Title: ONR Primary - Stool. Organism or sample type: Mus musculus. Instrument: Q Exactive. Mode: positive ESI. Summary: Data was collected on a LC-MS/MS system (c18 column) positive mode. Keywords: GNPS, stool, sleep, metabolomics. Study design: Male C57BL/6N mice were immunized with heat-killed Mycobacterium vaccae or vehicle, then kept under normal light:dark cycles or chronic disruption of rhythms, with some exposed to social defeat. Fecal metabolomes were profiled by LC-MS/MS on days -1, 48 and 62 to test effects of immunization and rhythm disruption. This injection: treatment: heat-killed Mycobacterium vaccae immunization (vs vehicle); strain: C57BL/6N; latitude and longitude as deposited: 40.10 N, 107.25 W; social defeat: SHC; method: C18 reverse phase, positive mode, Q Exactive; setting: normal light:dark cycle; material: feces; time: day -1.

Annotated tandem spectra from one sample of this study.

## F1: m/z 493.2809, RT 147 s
{"msms": [[56.050,3,"C3H6N+"],[70.065,12,"C4H8N+"],[72.081,14,"C4H10N+"],[84.081,38,"C5H10N+"],[86.096,20,"C5H12N+"],[91.054,3,"C7H7+"],[98.096,54,"C6H12N+"],[100.076,41,"C5H10NO+"],[110.071,4,"C5H8N3+"],[110.096,6,"C7H12N+"],[112.112,20,"C7H14N+"],[119.049,10,"C8H7O+"],[120.057,3],[120.080,3,"C8H10N+"],[129.103,3,"C6H13N2O+"],[129.139,10,"C7H17N2+"],[136.076,30,"C8H10NO+"],[151.040,9,"C8H7O3+"],[155.118,42,"C8H15N2O+"],[169.133,18,"C9H17N2O+"],[171.149,6,"C9H19N2O+"],[200.176,3,"C10H22N3O+"],[214.191,28,"C11H24N3O+"],[221.104,4,"C10H13N4O2+"],[229.203,16,"C11H25N4O+"],[251.070,43,"C16H11O3+"],[265.086,28,"C17H13O3+"],[267.109,5,"C11H15N4O4+"],[291.064,4],[322.143,12,"C20H20NO3+"],[348.122,21,"C21H18NO4+"],[419.193,3],[419.765,3],[475.272,5],[476.252,5,"C28H34N3O4+ (NH3 lost)"],[493.280,100,"C28H37N4O4+ precursor"]]}
Call: Ion C28H37N4O4+, likely [M+H]+ of C28H36N4O4; structure open. Confidence 0.95.
Possible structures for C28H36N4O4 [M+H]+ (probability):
- O=C1C2c3cc(ccc3OC2c2ccc(O)cc2)C2CC(O)=NCCCN1CCCCNCCCN2: 0.28
- O=C1CC2NCCCNCCCCN(CCCN1)C(=O)C=Cc1ccc(O)c(c1)Oc1ccc2cc1: 0.17
- O=C1CC2NCCCCNCCCN(CCCN1)C(=O)C1c3cc2ccc3OC1c1ccc(O)cc1: 0.05
- O=C1CC2NCCCNCCCCN(CCCN1)C(=O)C1c3c(cccc32)OC1c1ccc(O)cc1: 0.04
- not listed: 0.46

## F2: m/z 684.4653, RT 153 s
{"msms": [[70.065,20,"C4H8N+"],[77.083,3],[84.081,15,"C5H10N+"],[86.028,4],[86.096,100,"C5H12N+"],[129.102,16,"C6H13N2O+"],[130.087,5,"C6H12NO2+"],[147.113,17,"C6H15N2O2+"],[199.180,41,"C11H23N2O+"],[215.139,18,"C10H19N2O3+"],[218.835,4],[224.764,4],[226.156,5],[227.175,42,"C12H23N2O2+"],[244.165,41,"C11H22N3O3+"],[345.212,5],[353.187,5,"C21H25N2O3+"],[448.267,5,"C20H38N3O8+"],[452.681,5],[453.332,5,"C25H45N2O5+"],[582.692,4],[650.124,4]]}
Call: Ion C33H62N7O8+, likely [M+H]+ of C33H61N7O8; structure open. Likely class: Polypeptides. Confidence 0.94.

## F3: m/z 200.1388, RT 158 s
{"msms": [[69.070,7,"C5H9+"],[72.081,6,"C4H10N+"],[74.097,6,"C4H12N+"],[84.081,2],[86.096,100,"C5H12N+"],[87.055,10,"C3H7N2O+"],[96.081,3],[98.024,7,"C4H4NO2+"],[138.091,6,"C8H12NO+ (CH6N2O lost)"],[141.102,14,"C7H13N2O+ (C2H5NO lost)"],[155.118,21,"C8H15N2O+ (CH3NO lost)"],[173.129,3],[183.114,2]]}
Call: Ion formula C9H18N3O2+; adduct and structure open. Likely class: Carboxylic acids and derivatives. Confidence 0.95.

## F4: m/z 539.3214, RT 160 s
{"msms": [[58.065,4,"C3H8N+"],[70.065,5,"C4H8N+"],[72.081,5,"C4H10N+"],[84.044,3],[84.081,13,"C5H10N+"],[86.096,5,"C5H12N+"],[98.096,16,"C6H12N+"],[100.076,5,"C5H10NO+"],[112.112,73,"C7H14N+"],[119.049,3],[120.081,3],[129.138,96,"C7H17N2+"],[147.044,86,"C9H7O2+"],[148.047,3],[151.075,19,"C9H11O2+"],[155.118,23,"C8H15N2O+"],[163.075,3],[191.070,100,"C11H11O3+"],[192.074,5],[204.102,26,"C12H14NO2+"],[212.176,3],[214.191,8,"C11H24N3O+"],[218.117,3],[229.201,7,"C11H25N4O+"],[247.144,20,"C14H19N2O2+"],[248.128,53,"C14H18NO3+"],[275.175,13,"C16H23N2O2+"],[301.154,4,"C17H21N2O3+"],[319.201,30,"C18H27N2O3+"],[360.228,10,"C20H30N3O3+"],[375.237,18],[393.285,11,"C21H37N4O3+"],[539.322,71,"C30H43N4O5+ precursor"]]}
Call: Ion C30H43N4O5+, likely [M+H]+ of C30H42N4O5; structure open. Confidence 0.97.
Possible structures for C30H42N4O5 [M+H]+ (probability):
- COc1ccc(C=CC(=O)N2CCCCNCCCNC(c3ccc(O)cc3)CC(=O)NCCC2)cc1OC (in silico): 0.13
- not listed: 0.87

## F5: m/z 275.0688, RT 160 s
{"msms": [[58.995,4],[76.022,51,"C2H6NS+"],[84.044,10,"C4H6NO+"],[130.050,100,"C5H8NO3+"],[141.048,2],[142.032,2],[170.027,9,"C7H8NO2S+"],[172.060,18,"C7H10NO4+"],[183.058,3],[187.053,3],[229.064,4,"C9H13N2O3S+ (CH2O2 lost)"],[233.058,4,"C8H13N2O4S+ (C2H2O lost)"],[247.075,2],[257.058,4]]}
Call: Ion formula C10H15N2O5S+; adduct and structure open. Likely class: Carboxylic acids and derivatives. Confidence 0.99.

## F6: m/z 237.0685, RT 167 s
{"msms": [[58.995,8,"C2H3S+"],[86.990,4],[105.000,3],[106.065,13,"C7H8N+"],[120.081,7,"C8H10N+"],[133.076,100,"C8H9N2+"],[134.060,3],[144.081,4],[176.053,3],[191.064,4],[219.101,3],[237.069,58,"C11H13N2O2S+ precursor"]]}
Call: Ion C11H13N2O2S+, likely [M+H]+ of C11H12N2O2S; structure open. Likely class: Carboxylic acids and derivatives. Confidence 0.83.
Possible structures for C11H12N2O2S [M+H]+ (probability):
- CNc1ccccc1C1=NC(C(=O)O)CS1 (in silico): 0.14
- not listed: 0.86

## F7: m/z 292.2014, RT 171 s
{"msms": [[70.065,3],[72.081,49,"C4H10N+"],[84.081,2],[86.096,2],[99.908,2],[120.081,3],[147.044,44,"C9H7O2+"],[204.102,100,"C12H14NO2+ (C4H12N2 lost)"],[205.104,3],[221.128,9,"C12H17N2O2+ (C4H9N lost)"],[250.107,4],[275.175,21,"C16H23N2O2+ (NH3 lost)"],[292.201,41,"C16H26N3O2+ precursor"]]}
Call: Ion formula C16H26N3O2+; adduct and structure open. Confidence 1.00.

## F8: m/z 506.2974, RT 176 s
{"msms": [[70.065,4],[72.081,48,"C4H10N+"],[83.061,17,"C4H7N2+"],[84.044,37,"C4H6NO+"],[86.096,99,"C5H12N+"],[101.071,73,"C4H9N2O+"],[117.102,6,"C5H13N2O+"],[120.081,24,"C8H10N+"],[166.086,40,"C9H12NO2+"],[185.165,59,"C10H21N2O+"],[211.108,4,"C10H15N2O3+"],[213.160,27,"C11H21N2O2+"],[228.134,13,"C10H18N3O3+"],[230.129,7,"C13H16N3O+"],[231.113,32,"C13H15N2O2+"],[259.108,5,"C14H15N2O3+"],[276.134,100,"C14H18N3O3+"],[277.117,66,"C14H17N2O4+"],[278.121,4],[294.144,26,"C14H20N3O4+"],[341.218,11,"C16H29N4O4+"]]}
Call: Ion C25H40N5O6+, likely [M+H]+ of C25H39N5O6; structure open. Likely class: Polypeptides. Confidence 0.99.
Possible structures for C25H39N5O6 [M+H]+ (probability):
- CCC(C)C(N)C(=O)NC(C(=O)NC(CCC(N)=O)C(=O)NC(Cc1ccccc1)C(=O)O)C(C)C (in silico): 0.20
- not listed: 0.80

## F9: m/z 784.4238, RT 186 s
{"msms": [[50.941,5],[84.081,28,"C5H10N+"],[86.096,25,"C5H12N+"],[87.866,5],[120.081,100,"C8H10N+"],[129.102,37,"C6H13N2O+"],[130.086,27,"C6H12NO2+"],[147.113,15,"C6H15N2O2+"],[187.145,22],[215.139,9,"C10H19N2O3+"],[249.124,46,"C13H17N2O3+"],[277.117,44,"C12H15N5O3+•"],[294.180,11,"C15H24N3O3+"],[336.075,7],[360.156,7],[367.962,6],[378.167,10],[481.914,7],[492.950,7],[756.426,7,"C38H58N7O9+ (CO lost)"]]}
Call: Ion C39H58N7O10+, likely [M+H]+ of C39H57N7O10; structure open. Likely class: Carboxylic acids and derivatives. Confidence 0.93.

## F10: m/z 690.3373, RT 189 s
{"msms": [[59.927,2],[66.890,3],[70.065,41,"C4H8N+"],[86.096,6,"C5H12N+"],[98.106,3],[116.071,17,"C5H10NO2+"],[120.080,4],[179.055,8],[213.123,100,"C10H17N2O3+"],[248.094,5],[301.122,4],[311.108,4,"C10H19N2O9+"],[329.114,5,"C17H17N2O5+"],[361.115,5],[362.119,6,"C13H20N3O9+"]]}
Call: Ion formula C30H52N5O11S+; adduct and structure open. Confidence 0.91.

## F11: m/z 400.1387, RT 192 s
{"msms": [[86.096,10,"C5H12N+"],[118.086,7,"C5H12NO2+"],[283.059,100,"C16H11O5+"],[284.063,3]]}
Call: Level 4: C21H22NO7+.

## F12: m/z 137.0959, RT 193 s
{"msms": [[55.055,10,"C4H7+ (C5H6O lost)"],[67.055,56,"C5H7+ (C4H6O lost)"],[69.070,3,"C5H9+ (C4H4O lost)"],[79.054,4,"C6H7+ (C3H6O lost)"],[81.070,18,"C6H9+ (C3H4O lost)"],[91.054,9,"C7H7+ (C2H6O lost)"],[93.070,5,"C7H9+ (C2H4O lost)"],[95.049,13,"C6H7O+ (C3H6 lost)"],[95.086,12,"C7H11+ (C2H2O lost)"],[96.044,2],[107.085,7,"C8H11+ (CH2O lost)"],[109.065,9,"C7H9O+ (C2H4 lost)"],[109.101,100,"C8H13+ (CO lost)"],[110.104,3],[119.085,6,"C9H11+ (H2O lost)"],[137.096,60,"C9H13O+ precursor"]]}
Call: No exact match. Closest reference: Geranic acid, CC(C)=CCCC(C)=CC(=O)O ([M+H-H2O]+ 151.1117), shifted by -14.0157 (-CH2). Ion formula C9H13O+. The formula is firmer than the structure.

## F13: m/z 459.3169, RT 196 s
{"msms": [[70.065,3],[72.081,3],[74.060,21,"C3H8NO+"],[84.081,4,"C5H10N+"],[86.096,100,"C5H12N+"],[120.081,2],[130.086,3],[132.102,9,"C6H14NO2+"],[136.076,2],[138.150,2],[162.112,3],[187.145,9,"C9H19N2O2+"],[199.180,39,"C11H23N2O+"],[215.139,11,"C10H19N2O3+"],[227.174,16,"C12H23N2O2+"],[233.149,42,"C10H21N2O4+"],[248.066,10],[328.223,10,"C16H30N3O4+"],[332.300,2],[339.127,2]]}
Call: Ion C22H43N4O6+, likely [M+H]+ of C22H42N4O6; structure open. Likely class: Polypeptides. Confidence 0.99.

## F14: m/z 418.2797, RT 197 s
{"msms": [[60.081,26,"C3H10N+"],[70.066,4,"C4H8N+"],[72.081,7,"C4H10N+"],[79.054,5,"C6H7+"],[82.891,4],[85.028,55,"C4H5O2+"],[86.096,10,"C5H12N+"],[95.086,7,"C7H11+"],[97.065,5,"C6H9O+"],[111.130,5],[120.081,8,"C8H10N+"],[175.147,5,"C13H19+"],[176.108,6,"C11H14NO+"],[177.155,5],[193.158,32,"C13H21O+"],[221.154,22,"C14H21O2+"],[400.270,7,"C21H38NO6+ (H2O lost)"],[418.281,100,"C21H40NO7+ precursor"]]}
Call: Ion formula probably C21H40NO7+. Confidence 0.56.

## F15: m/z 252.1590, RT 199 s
{"msms": [[57.070,5],[67.055,5,"C5H7+"],[76.039,71,"C2H6NO2+"],[79.054,20,"C6H7+"],[81.070,17,"C6H9+"],[91.054,5],[91.914,2],[93.070,76,"C7H9+"],[95.086,5,"C7H11+"],[105.070,3,"C8H9+"],[107.085,56,"C8H11+"],[121.065,4],[121.101,14,"C9H13+"],[131.086,3],[133.101,33,"C10H13+"],[135.081,3,"C9H11O+"],[135.117,99,"C10H15+"],[136.120,2],[148.041,2],[149.133,100,"C11H17+"],[159.117,14,"C12H15+ (C2H7NO3 lost)"],[177.127,89,"C12H17O+ (C2H5NO2 lost)"],[182.082,3],[206.154,39,"C13H20NO+ (CH2O2 lost)"],[219.051,3],[252.159,90,"C14H22NO3+ precursor"]]}
Call: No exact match. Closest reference: *N=CC(=O)O with * = one 8:1 acyl chain ([M+H]+ 198.1125), shifted by +54.0470 (+C4H6). Ion C14H22NO3+, neutral C14H21NO3. The link is tentative.

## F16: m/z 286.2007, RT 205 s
{"msms": [[60.081,10,"C3H10N+"],[70.065,3],[85.028,100,"C4H5O2+"],[97.101,3],[144.101,4],[227.128,9,"C12H19O4+ (C3H9N lost)"],[268.226,4],[286.201,33,"C15H28NO4+ precursor"]]}
Call: [M+H]+ of CAR 8:1, C15H27NO4 (rule-based lipid annotation).

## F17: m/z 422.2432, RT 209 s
{"msms": [[72.081,39,"C4H10N+"],[84.081,8,"C5H10N+"],[86.096,3],[119.049,3],[120.081,2],[131.049,27,"C9H7O+"],[147.044,67,"C9H7O2+"],[187.123,8,"C12H15N2+"],[188.107,100,"C12H14NO+"],[204.103,11,"C12H14NO2+"],[205.133,8,"C12H17N2O+"],[218.118,7,"C13H16NO2+"],[259.180,15,"C16H23N2O+"],[274.190,3],[276.206,45,"C16H26N3O+"],[292.229,2],[405.217,2],[422.244,34,"C25H32N3O3+ precursor"]]}
Call: Ion C25H32N3O3+, likely [M+H]+ of C25H31N3O3; structure open. Confidence 0.97.

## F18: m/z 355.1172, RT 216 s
{"msms": [[74.071,4],[84.081,5],[85.991,3],[86.096,5],[129.890,3],[182.148,3],[194.844,3],[253.083,4],[271.096,25,"C16H15O4+ (C4H4O2 lost)"],[281.080,23,"C17H13O4+ (C3H6O2 lost)"],[313.106,86,"C18H17O5+ (C2H2O lost)"],[328.038,3],[355.117,100,"C20H19O6+ precursor"]]}
Call: Ion formula C20H19O6+; adduct and structure open. Confidence 1.00.
Possible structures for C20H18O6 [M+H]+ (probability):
- Triacetyl resveratrol, CC(=O)Oc1ccc(C=Cc2cc(OC(C)=O)cc(OC(C)=O)c2)cc1: 0.10
- COc1cc(C=CC=O)cc(-c2cc(C=CC=O)cc(OC)c2O)c1O: 0.07
- COc1cc(-c2oc3c(OC)cc(C=CCO)cc3c2C=O)ccc1O: 0.04
- not listed: 0.79
